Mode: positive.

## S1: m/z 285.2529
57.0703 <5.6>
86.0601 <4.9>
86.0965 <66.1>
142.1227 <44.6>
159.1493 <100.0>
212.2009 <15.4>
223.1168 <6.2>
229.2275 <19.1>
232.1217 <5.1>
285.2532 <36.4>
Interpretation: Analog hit: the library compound | CCC(=O)NCCCCCNC(C)=O | [M+H]+ | delta +84.0939 | +C6H12. So [M+H]+ of C16H32N2O2. The scaffold is a hypothesis. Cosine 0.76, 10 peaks. Retention time: 280 s.
Peak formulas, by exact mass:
- 285.2532 C16H33N2O2+ precursor
- 229.2275 C13H29N2O+ (loss of C3H4O)
- 212.2009 C13H26NO+ (loss of C3H7NO)
- 159.1493 C8H19N2O+
- 142.1227 C8H16NO+
- 86.0965 C5H12N+
- 86.0601 C4H8NO+

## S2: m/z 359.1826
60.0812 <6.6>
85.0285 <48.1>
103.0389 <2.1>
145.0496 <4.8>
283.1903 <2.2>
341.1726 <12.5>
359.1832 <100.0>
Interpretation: Likely formula C19H28O5 ([M+Na]+, ion C19H28NaO5+). Confidence 0.93. Retention time: 295 s.
Peak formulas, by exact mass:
- 359.1832 C19H28NaO5+ precursor
- 341.1726 C19H26NaO4+ (loss of H2O)
- 283.1903 C16H27O4+ (loss of C3HNaO)
- 145.0496 C6H9O4+
- 103.0389 C4H7O3+
- 85.0285 C4H5O2+

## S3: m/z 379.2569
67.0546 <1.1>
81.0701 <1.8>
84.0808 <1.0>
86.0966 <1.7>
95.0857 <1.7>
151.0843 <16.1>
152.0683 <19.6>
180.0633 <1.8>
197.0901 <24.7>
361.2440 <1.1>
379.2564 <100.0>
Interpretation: Likely formula C19H36N2O4 ([M+Na]+, ion C19H36N2NaO4+). Class: Carboxylic acids and derivatives. Confidence 0.99. Retention time: 327 s.
Chance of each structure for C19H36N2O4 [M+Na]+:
- CCCCCCCCCCCC(=O)NC(CCCNC(C)=O)C(=O)O (in silico) 0.13
- 2-(dodecanoylamino)-5-(ethylamino)-5-oxopentanoic acid, CCCCCCCCCCCC(=O)NC(CCC(=O)NCC)C(=O)O 0.04
- none of these 0.83
Peak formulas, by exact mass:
- 379.2564 C19H36N2NaO4+ precursor
- 197.0901 C7H14N2NaO3+
- 180.0633 C7H11NNaO3+
- 152.0683 C6H11NNaO2+
- 151.0843 C6H12N2NaO+
- 95.0857 C7H11+
- 86.0966 C5H12N+
- 84.0808 C5H10N+
- 81.0701 C6H9+
- 67.0546 C5H7+

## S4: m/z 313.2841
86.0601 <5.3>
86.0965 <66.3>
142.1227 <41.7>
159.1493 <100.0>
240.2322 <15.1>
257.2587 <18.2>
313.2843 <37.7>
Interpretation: Level 4: C18H37N2O2+. Retention time: 328 s.
Peak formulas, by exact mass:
- 313.2843 C18H37N2O2+ precursor
- 257.2587 C15H33N2O+ (loss of C3H4O)
- 240.2322 C15H30NO+ (loss of C3H7NO)
- 159.1493 C8H19N2O+
- 142.1227 C8H16NO+
- 86.0965 C5H12N+
- 86.0601 C4H8NO+

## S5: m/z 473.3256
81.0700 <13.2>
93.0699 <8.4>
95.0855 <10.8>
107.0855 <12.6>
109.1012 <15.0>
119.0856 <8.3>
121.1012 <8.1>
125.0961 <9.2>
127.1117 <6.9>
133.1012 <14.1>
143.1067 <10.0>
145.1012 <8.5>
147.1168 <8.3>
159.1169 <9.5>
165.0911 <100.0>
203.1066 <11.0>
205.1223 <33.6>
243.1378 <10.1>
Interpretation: The ion is C29H45O5+. Class: Prenol lipids. Confidence 1.00. Retention time: 316 s.
Chance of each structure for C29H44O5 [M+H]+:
- COc1cc(C)c(OC)c(CC=C(C)CC(O)C=C(C)CCCC(C)C(=O)CC2OC2(C)C)c1 0.05
- COc1cc(C)c(OC)c(CC=C(C)CC(=O)C=C(C)CCCC(C)C(=O)CCC(C)(C)O)c1 0.04
- COc1cc(C)c(OC)c(CC=C(C)CC(O)C=C(C)CCC=C(C)C2CC(O)C(C)(C)O2)c1 0.04
- COc1cc(C)c(OC)c(CC=C(C)CC(=O)CC2(C)CCCC2(C)C(=O)CCC(C)(C)O)c1 0.03
- COc1cc(C)c(OC)c(CC=C(C)CC(=O)C=C(C)CCC=C(C)CCC(O)C(C)(C)O)c1 0.03
- none of these 0.81
Peak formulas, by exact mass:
- 243.1378 C16H19O2+
- 205.1223 C13H17O2+
- 203.1066 C13H15O2+
- 165.0911 C10H13O2+
- 159.1169 C12H15+
- 147.1168 C11H15+
- 145.1012 C11H13+
- 143.1067 C8H15O2+
- 133.1012 C10H13+
- 127.1117 C8H15O+
- 125.0961 C8H13O+
- 121.1012 C9H13+
- 119.0856 C9H11+
- 109.1012 C8H13+
- 107.0855 C8H11+
- 95.0855 C7H11+
- 93.0699 C7H9+
- 81.0700 C6H9+

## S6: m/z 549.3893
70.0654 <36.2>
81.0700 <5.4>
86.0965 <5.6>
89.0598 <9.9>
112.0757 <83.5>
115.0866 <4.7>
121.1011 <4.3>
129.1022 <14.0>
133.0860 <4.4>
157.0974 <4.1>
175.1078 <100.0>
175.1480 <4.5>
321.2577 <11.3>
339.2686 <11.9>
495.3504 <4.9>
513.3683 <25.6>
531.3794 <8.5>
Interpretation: Likely formula C31H52N2O6 ([M+H]+, ion C31H53N2O6+). Class: Steroids and steroid derivatives. Confidence 0.95. Retention time: 292 s.
Chance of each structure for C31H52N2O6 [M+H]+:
- CC(=O)NC(CCCNC(=O)CCC(C)C1CCC2C3CCC4CC(O)CCC4(C)C3CC(O)C12C)C(=O)O 0.17
- CC(=O)NC(CCCNC(=O)CCC(C)C1CCC2C3C(O)CC4CC(O)CCC4(C)C3CCC12C)C(=O)O 0.14
- CC(=O)NCCCC(NC(=O)CCC(C)C1CCC2C3CCC4CC(O)CCC4(C)C3CC(O)C12C)C(=O)O (in silico) 0.11
- CC(=O)NC(CCCNC(=O)CCC(C)C1CCC2C3CC(O)C4CC(O)CCC4(C)C3CCC12C)C(=O)O 0.09
- none of these 0.49
Peak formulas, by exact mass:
- 531.3794 C31H51N2O5+ (loss of H2O)
- 513.3683 C31H49N2O4+ (loss of 2 H2O)
- 339.2686 C24H35O+
- 175.1480 C13H19+
- 175.1078 C7H15N2O3+
- 157.0974 C7H13N2O2+
- 129.1022 C6H13N2O+
- 121.1011 C9H13+
- 115.0866 C5H11N2O+
- 112.0757 C6H10NO+
- 86.0965 C5H12N+
- 81.0700 C6H9+
- 70.0654 C4H8N+

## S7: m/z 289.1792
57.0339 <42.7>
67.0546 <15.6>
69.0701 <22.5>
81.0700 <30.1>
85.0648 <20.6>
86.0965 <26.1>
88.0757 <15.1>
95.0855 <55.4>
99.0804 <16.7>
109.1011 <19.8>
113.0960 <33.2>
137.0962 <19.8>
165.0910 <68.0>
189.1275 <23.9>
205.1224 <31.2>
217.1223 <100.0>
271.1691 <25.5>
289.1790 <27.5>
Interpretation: Formula only (level 4): ion C18H25O3+; adduct uncertain. Retention time: 307 s.
Peak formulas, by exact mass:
- 289.1790 C18H25O3+ precursor
- 271.1691 C18H23O2+ (loss of H2O)
- 217.1223 C14H17O2+ (loss of C4H8O)
- 205.1224 C13H17O2+ (loss of C5H8O)
- 189.1275 C13H17O+
- 165.0910 C10H13O2+
- 137.0962 C9H13O+
- 113.0960 C7H13O+
- 109.1011 C8H13+
- 99.0804 C6H11O+
- 95.0855 C7H11+
- 85.0648 C5H9O+
- 81.0700 C6H9+
- 69.0701 C5H9+
- 67.0546 C5H7+
- 57.0339 C3H5O+

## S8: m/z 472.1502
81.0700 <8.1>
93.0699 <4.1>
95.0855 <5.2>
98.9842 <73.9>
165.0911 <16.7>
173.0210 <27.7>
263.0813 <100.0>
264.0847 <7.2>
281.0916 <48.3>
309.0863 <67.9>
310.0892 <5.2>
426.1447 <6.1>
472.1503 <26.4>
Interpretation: Likely formula C26H21N3O6 ([M+H]+, ion C26H22N3O6+). Confidence 0.95. Retention time: 273 s.
Chance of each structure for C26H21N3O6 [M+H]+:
- O=C(NC(Cc1ccc(O)cc1)C(=O)O)c1cc2c([nH]c3ccccc32)c(-c2ccc(CO)o2)n1 (in silico) 0.20
- none of these 0.80
Peak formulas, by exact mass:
- 472.1503 C26H22N3O6+ precursor
- 426.1447 C25H20N3O4+ (loss of CH2O2)
- 309.0863 C17H13N2O4+
- 281.0916 C16H13N2O3+
- 263.0813 C16H11N2O2+
- 165.0911 C10H13O2+
- 95.0855 C7H11+
- 93.0699 C7H9+
- 81.0700 C6H9+

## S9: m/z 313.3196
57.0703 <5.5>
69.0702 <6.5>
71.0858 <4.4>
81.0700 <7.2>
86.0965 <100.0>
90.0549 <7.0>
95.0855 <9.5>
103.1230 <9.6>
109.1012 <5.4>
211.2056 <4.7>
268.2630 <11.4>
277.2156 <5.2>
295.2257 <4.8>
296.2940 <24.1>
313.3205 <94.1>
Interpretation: [M+H]+ of C19H40N2O; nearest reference CCCCCCCCCCCCCC(=O)NCCCCCN, or a close isomer. The spectrum does not place double bonds or branches. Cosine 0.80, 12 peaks. Retention time: 357 s.
Peak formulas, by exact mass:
- 313.3205 C19H41N2O+ precursor
- 296.2940 C19H38NO+ (loss of NH3)
- 211.2056 C14H27O+
- 109.1012 C8H13+
- 103.1230 C5H15N2+
- 95.0855 C7H11+
- 86.0965 C5H12N+
- 81.0700 C6H9+
- 71.0858 C5H11+
- 69.0702 C5H9+
- 57.0703 C4H9+

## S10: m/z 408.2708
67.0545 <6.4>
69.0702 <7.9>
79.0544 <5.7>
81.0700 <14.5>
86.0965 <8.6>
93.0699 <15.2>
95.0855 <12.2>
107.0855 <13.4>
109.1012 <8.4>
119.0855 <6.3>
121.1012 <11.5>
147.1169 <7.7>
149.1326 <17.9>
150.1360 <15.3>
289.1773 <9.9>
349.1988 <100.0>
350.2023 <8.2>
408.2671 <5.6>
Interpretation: The ion is C21H39NNaO5+. This ion alone may not settle the call. Confidence 0.91. Retention time: 324 s.
Peak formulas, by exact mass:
- 349.1988 C18H30NaO5+ (loss of C3H9N)
- 289.1773 C16H26NaO3+
- 149.1326 C11H17+
- 147.1169 C11H15+
- 121.1012 C9H13+
- 119.0855 C9H11+
- 109.1012 C8H13+
- 107.0855 C8H11+
- 95.0855 C7H11+
- 93.0699 C7H9+
- 86.0965 C5H12N+
- 81.0700 C6H9+
- 79.0544 C6H7+
- 69.0702 C5H9+
- 67.0545 C5H7+

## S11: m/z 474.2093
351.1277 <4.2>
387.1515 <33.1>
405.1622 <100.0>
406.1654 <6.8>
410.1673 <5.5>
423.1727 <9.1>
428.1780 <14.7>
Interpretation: No confident match or formula. Retention time: 333 s.

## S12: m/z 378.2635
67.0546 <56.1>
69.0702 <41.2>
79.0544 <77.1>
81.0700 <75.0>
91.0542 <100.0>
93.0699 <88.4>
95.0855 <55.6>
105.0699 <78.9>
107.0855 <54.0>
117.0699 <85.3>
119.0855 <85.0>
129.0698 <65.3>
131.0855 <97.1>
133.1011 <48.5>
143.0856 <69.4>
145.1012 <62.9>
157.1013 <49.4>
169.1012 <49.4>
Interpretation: The ion is C22H36NO4+. Confidence 1.00. Retention time: 350 s.
Peak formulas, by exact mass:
- 169.1012 C13H13+
- 157.1013 C12H13+
- 145.1012 C11H13+
- 143.0856 C11H11+
- 133.1011 C10H13+
- 131.0855 C10H11+
- 129.0698 C10H9+
- 119.0855 C9H11+
- 117.0699 C9H9+
- 107.0855 C8H11+
- 105.0699 C8H9+
- 95.0855 C7H11+
- 93.0699 C7H9+
- 91.0542 C7H7+
- 81.0700 C6H9+
- 79.0544 C6H7+
- 69.0702 C5H9+
- 67.0546 C5H7+

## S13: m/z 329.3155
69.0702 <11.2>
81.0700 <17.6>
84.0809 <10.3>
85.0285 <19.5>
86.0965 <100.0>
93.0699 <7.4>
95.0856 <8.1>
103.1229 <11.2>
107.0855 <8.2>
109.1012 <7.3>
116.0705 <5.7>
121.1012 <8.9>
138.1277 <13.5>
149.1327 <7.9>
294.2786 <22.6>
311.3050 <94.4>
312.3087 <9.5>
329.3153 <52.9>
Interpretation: Likely formula C19H40N2O2 ([M+H]+, ion C19H41N2O2+). Confidence 0.90. Retention time: 289 s.
Peak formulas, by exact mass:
- 329.3153 C19H41N2O2+ precursor
- 311.3050 C19H39N2O+ (loss of H2O)
- 294.2786 C19H36NO+ (loss of H2O + NH3)
- 149.1327 C11H17+
- 138.1277 C9H16N+
- 121.1012 C9H13+
- 116.0705 C5H10NO2+
- 109.1012 C8H13+
- 107.0855 C8H11+
- 103.1229 C5H15N2+
- 95.0856 C7H11+
- 93.0699 C7H9+
- 86.0965 C5H12N+
- 85.0285 C4H5O2+
- 84.0809 C5H10N+
- 81.0700 C6H9+
- 69.0702 C5H9+

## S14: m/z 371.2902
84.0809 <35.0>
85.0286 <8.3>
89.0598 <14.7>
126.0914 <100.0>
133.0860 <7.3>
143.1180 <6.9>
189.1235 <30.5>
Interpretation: Likely formula C20H38N2O4 ([M+H]+, ion C20H39N2O4+). Class: Carboxylic acids and derivatives. Confidence 0.95. Retention time: 334 s.
Chance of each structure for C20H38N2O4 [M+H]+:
- 2-acetamido-6-(dodecanoylamino)hexanoic acid, CCCCCCCCCCCC(=O)NCCCCC(NC(C)=O)C(=O)O 0.35
- CCCCCCCCCCCC(=O)NC(CCCCNC(C)=O)C(=O)O (in silico) 0.15
- none of these 0.50
Peak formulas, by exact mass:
- 189.1235 C8H17N2O3+
- 143.1180 C7H15N2O+
- 126.0914 C7H12NO+
- 85.0286 C4H5O2+
- 84.0809 C5H10N+

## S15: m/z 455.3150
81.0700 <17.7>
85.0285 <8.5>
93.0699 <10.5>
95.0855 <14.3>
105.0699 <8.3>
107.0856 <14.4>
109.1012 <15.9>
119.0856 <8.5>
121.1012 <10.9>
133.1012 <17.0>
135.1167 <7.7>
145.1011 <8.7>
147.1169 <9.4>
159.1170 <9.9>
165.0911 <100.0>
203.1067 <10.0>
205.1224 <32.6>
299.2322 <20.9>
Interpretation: The ion is C29H43O4+. Class: Prenol lipids. Confidence 1.00. Retention time: 317 s.
Chance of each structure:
- 13'-carboxy-alpha-tocotrienol, CC(=CCCC(C)=CCCC1(C)CCc2c(C)c(O)c(C)c(C)c2O1)CCC=C(C)C(=O)O as [M+H]+ 0.09
- COc1cc(C)c(OC)c(CC=C(C)CC(=O)C=C(C)CCC=C(C)CCC(O)C(C)(C)O)c1 as [M+H-H2O]+ 0.03
- none of these 0.88
Peak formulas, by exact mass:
- 205.1224 C13H17O2+
- 203.1067 C13H15O2+
- 165.0911 C10H13O2+
- 159.1170 C12H15+
- 147.1169 C11H15+
- 145.1011 C11H13+
- 135.1167 C10H15+
- 133.1012 C10H13+
- 121.1012 C9H13+
- 119.0856 C9H11+
- 109.1012 C8H13+
- 107.0856 C8H11+
- 105.0699 C8H9+
- 95.0855 C7H11+
- 93.0699 C7H9+
- 85.0285 C4H5O2+
- 81.0700 C6H9+

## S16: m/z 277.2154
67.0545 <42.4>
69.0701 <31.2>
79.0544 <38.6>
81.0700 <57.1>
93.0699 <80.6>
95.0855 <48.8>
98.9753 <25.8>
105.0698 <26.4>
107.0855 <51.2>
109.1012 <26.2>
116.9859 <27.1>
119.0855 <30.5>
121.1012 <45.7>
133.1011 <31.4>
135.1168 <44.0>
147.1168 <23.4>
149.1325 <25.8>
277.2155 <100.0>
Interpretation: C18H28O2, seen as [M+H]+: FA 18:4. Retention time: 341 s.
Peak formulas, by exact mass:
- 277.2155 C18H29O2+ precursor
- 149.1325 C11H17+
- 147.1168 C11H15+
- 135.1168 C10H15+
- 133.1011 C10H13+
- 121.1012 C9H13+
- 119.0855 C9H11+
- 109.1012 C8H13+
- 107.0855 C8H11+
- 105.0698 C8H9+
- 95.0855 C7H11+
- 93.0699 C7H9+
- 81.0700 C6H9+
- 79.0544 C6H7+
- 69.0701 C5H9+
- 67.0545 C5H7+

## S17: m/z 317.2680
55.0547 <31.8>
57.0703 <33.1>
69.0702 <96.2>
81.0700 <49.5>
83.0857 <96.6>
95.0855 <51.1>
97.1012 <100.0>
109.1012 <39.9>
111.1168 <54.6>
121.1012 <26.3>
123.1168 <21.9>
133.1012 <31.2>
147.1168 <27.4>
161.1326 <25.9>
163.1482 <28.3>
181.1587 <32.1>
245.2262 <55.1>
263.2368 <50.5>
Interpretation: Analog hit: Methyl 12-hydroxyoctadecanoate | CCCCCCC(O)CCCCCCCCCCC(=O)OC | [M+H]+ | delta +1.9793 | +O -CH2. That gives C18H36O4 ([M+H]+). Treat the relationship as a lead only. Retention time: 322 s.
Peak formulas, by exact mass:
- 163.1482 C12H19+
- 123.1168 C9H15+
- 121.1012 C9H13+
- 111.1168 C8H15+
- 109.1012 C8H13+
- 97.1012 C7H13+
- 95.0855 C7H11+
- 83.0857 C6H11+
- 81.0700 C6H9+
- 69.0702 C5H9+
- 57.0703 C4H9+
- 55.0547 C4H7+

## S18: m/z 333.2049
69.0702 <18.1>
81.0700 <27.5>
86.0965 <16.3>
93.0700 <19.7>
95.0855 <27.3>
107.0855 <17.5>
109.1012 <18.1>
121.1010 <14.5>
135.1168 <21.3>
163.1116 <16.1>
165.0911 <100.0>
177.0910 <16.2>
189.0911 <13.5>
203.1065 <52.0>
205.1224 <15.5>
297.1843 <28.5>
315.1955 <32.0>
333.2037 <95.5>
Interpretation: No annotation. Retention time: 310 s.

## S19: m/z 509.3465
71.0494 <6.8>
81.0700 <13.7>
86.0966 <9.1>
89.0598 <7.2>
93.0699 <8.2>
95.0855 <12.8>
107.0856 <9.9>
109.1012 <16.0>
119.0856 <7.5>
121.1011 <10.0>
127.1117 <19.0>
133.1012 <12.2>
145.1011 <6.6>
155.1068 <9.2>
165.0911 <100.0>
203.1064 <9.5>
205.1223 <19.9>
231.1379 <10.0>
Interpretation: Likely formula C29H48O7 ([M+H]+, ion C29H49O7+). Class: Prenol lipids. Confidence 0.98. Retention time: 288 s.
Peak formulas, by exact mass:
- 231.1379 C15H19O2+
- 205.1223 C13H17O2+
- 203.1064 C13H15O2+
- 165.0911 C10H13O2+
- 155.1068 C9H15O2+
- 145.1011 C11H13+
- 133.1012 C10H13+
- 127.1117 C8H15O+
- 121.1011 C9H13+
- 119.0856 C9H11+
- 109.1012 C8H13+
- 107.0856 C8H11+
- 95.0855 C7H11+
- 93.0699 C7H9+
- 81.0700 C6H9+
- 71.0494 C4H7O+

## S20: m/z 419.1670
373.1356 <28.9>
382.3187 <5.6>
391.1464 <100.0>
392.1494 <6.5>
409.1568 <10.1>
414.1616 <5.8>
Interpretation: Unassigned. Retention time: 319 s.

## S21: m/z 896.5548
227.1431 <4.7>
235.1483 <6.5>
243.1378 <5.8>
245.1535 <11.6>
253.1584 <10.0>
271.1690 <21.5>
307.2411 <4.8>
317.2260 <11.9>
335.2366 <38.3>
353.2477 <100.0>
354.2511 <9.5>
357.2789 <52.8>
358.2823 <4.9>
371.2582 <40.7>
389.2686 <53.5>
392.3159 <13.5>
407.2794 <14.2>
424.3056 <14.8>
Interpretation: No confident match or formula. Retention time: 277 s.

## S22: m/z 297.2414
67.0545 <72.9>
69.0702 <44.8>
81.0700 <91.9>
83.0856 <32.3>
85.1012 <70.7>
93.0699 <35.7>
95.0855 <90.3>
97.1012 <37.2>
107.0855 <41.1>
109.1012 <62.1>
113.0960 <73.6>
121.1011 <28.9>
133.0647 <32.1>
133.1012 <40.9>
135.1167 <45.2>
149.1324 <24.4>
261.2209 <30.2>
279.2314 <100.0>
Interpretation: Lipid FA 18:2;O (C18H32O3, [M+H]+), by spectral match. The places of the oxygens and of any double bond are not determined. Belongs to fatty acid. Retention time: 310 s.
Peak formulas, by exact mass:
- 279.2314 C18H31O2+ (loss of H2O)
- 261.2209 C18H29O+ (loss of 2 H2O)
- 149.1324 C11H17+
- 135.1167 C10H15+
- 133.1012 C10H13+
- 121.1011 C9H13+
- 109.1012 C8H13+
- 107.0855 C8H11+
- 97.1012 C7H13+
- 95.0855 C7H11+
- 93.0699 C7H9+
- 85.1012 C6H13+
- 83.0856 C6H11+
- 81.0700 C6H9+
- 69.0702 C5H9+
- 67.0545 C5H7+

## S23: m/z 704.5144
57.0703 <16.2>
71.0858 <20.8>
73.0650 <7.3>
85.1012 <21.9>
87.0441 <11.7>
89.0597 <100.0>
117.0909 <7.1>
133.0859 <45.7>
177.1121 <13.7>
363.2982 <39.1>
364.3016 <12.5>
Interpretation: The ion is C34H74NO13+. Class: Organooxygen compounds. Confidence 0.99. Retention time: 372 s.
Peak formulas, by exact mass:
- 177.1121 C8H17O4+
- 133.0859 C6H13O3+
- 117.0909 C6H13O2+
- 89.0597 C4H9O2+
- 87.0441 C4H7O2+
- 85.1012 C6H13+
- 73.0650 C4H9O+
- 71.0858 C5H11+
- 57.0703 C4H9+

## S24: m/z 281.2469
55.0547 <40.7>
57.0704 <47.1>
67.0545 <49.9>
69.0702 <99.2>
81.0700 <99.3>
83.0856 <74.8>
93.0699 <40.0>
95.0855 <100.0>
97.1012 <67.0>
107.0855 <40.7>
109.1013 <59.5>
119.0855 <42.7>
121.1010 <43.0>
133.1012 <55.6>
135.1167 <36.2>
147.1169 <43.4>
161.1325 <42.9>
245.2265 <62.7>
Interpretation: C18H32O2, seen as [M+H]+: FA 18:2. Belongs to fatty acid. Retention time: 346 s.
Peak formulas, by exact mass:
- 245.2265 C18H29+ (loss of 2 H2O)
- 147.1169 C11H15+
- 135.1167 C10H15+
- 133.1012 C10H13+
- 121.1010 C9H13+
- 119.0855 C9H11+
- 109.1013 C8H13+
- 107.0855 C8H11+
- 97.1012 C7H13+
- 95.0855 C7H11+
- 93.0699 C7H9+
- 83.0856 C6H11+
- 81.0700 C6H9+
- 69.0702 C5H9+
- 67.0545 C5H7+
- 57.0704 C4H9+

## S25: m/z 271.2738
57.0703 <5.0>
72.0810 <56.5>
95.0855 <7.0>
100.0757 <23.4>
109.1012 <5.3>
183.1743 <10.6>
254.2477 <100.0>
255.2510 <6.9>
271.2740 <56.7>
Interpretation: Likely formula C16H34N2O ([M+H]+, ion C16H35N2O+). Class: Fatty Acyls. Confidence 0.98. Retention time: 313 s.
Chance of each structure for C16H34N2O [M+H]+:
- putrescine-C12:0, CCCCCCCCCCCC(=O)NCCCCN 0.30
- none of these 0.70
Peak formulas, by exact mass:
- 271.2740 C16H35N2O+ precursor
- 254.2477 C16H32NO+ (loss of NH3)
- 183.1743 C12H23O+ (loss of C4H12N2)
- 109.1012 C8H13+
- 100.0757 C5H10NO+
- 95.0855 C7H11+
- 72.0810 C4H10N+
- 57.0703 C4H9+

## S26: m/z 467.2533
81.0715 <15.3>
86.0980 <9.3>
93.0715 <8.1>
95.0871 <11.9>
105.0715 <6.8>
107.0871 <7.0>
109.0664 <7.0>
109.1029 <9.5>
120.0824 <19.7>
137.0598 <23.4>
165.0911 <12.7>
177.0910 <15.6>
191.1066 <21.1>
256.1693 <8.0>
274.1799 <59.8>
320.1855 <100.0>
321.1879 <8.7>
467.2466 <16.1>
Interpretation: The ion is C27H35N2O5+. Confidence 0.95. Retention time: 292 s.
Peak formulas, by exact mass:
- 320.1855 C18H26NO4+
- 274.1799 C17H24NO2+
- 256.1693 C17H22NO+
- 191.1066 C12H15O2+
- 177.0910 C11H13O2+
- 165.0911 C10H13O2+
- 137.0598 C8H9O2+

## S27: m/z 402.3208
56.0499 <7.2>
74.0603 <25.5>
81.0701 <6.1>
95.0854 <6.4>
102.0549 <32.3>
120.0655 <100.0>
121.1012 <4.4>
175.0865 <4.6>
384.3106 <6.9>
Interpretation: Likely formula C22H43NO5 ([M+H]+, ion C22H44NO5+). Confidence 0.95. Retention time: 364 s.
Chance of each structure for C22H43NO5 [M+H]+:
- CCCCCCC(O)CCCCCCCCCCC(=O)NC(C(=O)O)C(C)O (in silico) 0.17
- CCCCCCC(O)CCCCCCCCCCC(=O)NC(CCO)C(=O)O (in silico) 0.03
- none of these 0.80
Peak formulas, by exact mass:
- 384.3106 C22H42NO4+ (loss of H2O)
- 121.1012 C9H13+
- 120.0655 C4H10NO3+
- 102.0549 C4H8NO2+
- 95.0854 C7H11+
- 81.0701 C6H9+
- 74.0603 C3H8NO+
- 56.0499 C3H6N+

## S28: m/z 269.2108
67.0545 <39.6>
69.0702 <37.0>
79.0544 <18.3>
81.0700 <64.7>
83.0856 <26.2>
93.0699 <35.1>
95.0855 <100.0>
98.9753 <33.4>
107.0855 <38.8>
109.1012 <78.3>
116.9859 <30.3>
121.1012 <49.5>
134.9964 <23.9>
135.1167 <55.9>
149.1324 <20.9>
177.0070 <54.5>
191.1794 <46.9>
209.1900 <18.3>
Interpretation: The ion is C16H29O3+. Confidence 0.98. Retention time: 363 s.
Peak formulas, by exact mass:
- 209.1900 C14H25O+ (loss of C2H4O2)
- 191.1794 C14H23+ (loss of C2H6O3)
- 149.1324 C11H17+
- 135.1167 C10H15+
- 121.1012 C9H13+
- 109.1012 C8H13+
- 107.0855 C8H11+
- 95.0855 C7H11+
- 93.0699 C7H9+
- 83.0856 C6H11+
- 81.0700 C6H9+
- 79.0544 C6H7+
- 69.0702 C5H9+
- 67.0545 C5H7+

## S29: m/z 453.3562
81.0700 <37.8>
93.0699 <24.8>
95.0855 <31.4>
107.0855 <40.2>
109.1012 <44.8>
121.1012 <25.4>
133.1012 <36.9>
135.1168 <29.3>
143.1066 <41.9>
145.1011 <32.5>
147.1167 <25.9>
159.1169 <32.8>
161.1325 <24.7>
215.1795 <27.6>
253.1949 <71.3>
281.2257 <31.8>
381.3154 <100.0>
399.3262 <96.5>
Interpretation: The ion is C27H49O5+. Confidence 0.98. Retention time: 296 s.
Peak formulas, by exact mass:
- 399.3262 C27H43O2+ (loss of 3 H2O)
- 381.3154 C27H41O+ (loss of H8O4)
- 215.1795 C16H23+
- 161.1325 C12H17+
- 159.1169 C12H15+
- 147.1167 C11H15+
- 145.1011 C11H13+
- 143.1066 C8H15O2+
- 135.1168 C10H15+
- 133.1012 C10H13+
- 121.1012 C9H13+
- 109.1012 C8H13+
- 107.0855 C8H11+
- 95.0855 C7H11+
- 93.0699 C7H9+
- 81.0700 C6H9+

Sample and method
Source: Homo sapiens
MS platform: Q Exactive
Study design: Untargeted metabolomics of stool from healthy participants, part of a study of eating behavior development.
Extract: ethanol-water (9:1)
Material: stool
Method: C18 RP-UHPLC, Q Exactive, positive mode
Clinical group: healthy
Data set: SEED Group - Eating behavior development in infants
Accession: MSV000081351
